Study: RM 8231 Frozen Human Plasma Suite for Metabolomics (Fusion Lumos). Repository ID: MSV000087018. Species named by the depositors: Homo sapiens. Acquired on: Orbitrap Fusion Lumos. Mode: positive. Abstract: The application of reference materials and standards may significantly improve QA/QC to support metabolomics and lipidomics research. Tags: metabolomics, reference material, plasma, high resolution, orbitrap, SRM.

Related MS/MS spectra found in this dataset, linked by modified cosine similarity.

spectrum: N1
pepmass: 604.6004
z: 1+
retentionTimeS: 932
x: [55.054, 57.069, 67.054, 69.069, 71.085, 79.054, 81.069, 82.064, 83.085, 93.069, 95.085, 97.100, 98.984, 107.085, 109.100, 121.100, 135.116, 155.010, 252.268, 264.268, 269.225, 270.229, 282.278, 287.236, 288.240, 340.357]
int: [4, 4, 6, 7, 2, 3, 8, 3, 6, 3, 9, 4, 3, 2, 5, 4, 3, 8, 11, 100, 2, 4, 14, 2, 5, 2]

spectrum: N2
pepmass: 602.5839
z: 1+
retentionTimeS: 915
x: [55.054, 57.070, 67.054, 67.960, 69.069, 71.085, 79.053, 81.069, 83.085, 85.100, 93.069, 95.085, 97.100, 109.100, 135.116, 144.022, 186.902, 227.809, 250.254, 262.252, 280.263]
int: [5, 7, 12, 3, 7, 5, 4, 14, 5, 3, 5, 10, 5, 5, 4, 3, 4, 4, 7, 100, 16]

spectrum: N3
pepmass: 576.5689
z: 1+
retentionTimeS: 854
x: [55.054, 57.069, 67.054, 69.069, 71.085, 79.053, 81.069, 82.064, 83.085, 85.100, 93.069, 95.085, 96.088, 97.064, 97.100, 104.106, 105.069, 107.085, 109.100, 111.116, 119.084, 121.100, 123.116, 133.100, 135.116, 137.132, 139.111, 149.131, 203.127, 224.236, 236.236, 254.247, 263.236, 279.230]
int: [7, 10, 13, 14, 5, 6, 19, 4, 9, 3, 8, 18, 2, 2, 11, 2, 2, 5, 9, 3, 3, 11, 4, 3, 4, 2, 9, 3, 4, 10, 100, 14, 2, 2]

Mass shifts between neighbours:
N1 = N3 +C2H4 (28.031)
N2 = N3 +C2H2 (26.015)

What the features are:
N1: Peaks explained: 264.268 C18H34N+, 252.268 C17H34N+, 95.085 C7H11+. Fragments are those of a ceramide. Mass fits Cer 18:1;O2/22:0, C40H79NO3, as [M+H-H2O]+. Double-bond positions are not determined.
N3: Fragment formulas: 236.236 C16H30N+, 81.069 C6H9+. Composition C38H74NO2+; not identified further.
N2: Peaks explained: 262.252 C18H32N+, 95.085 C7H11+, 81.069 C6H9+, 67.054 C5H7+. C40H76NO2+; most likely C40H77NO3 as [M+H-H2O]+. No structure assigned.
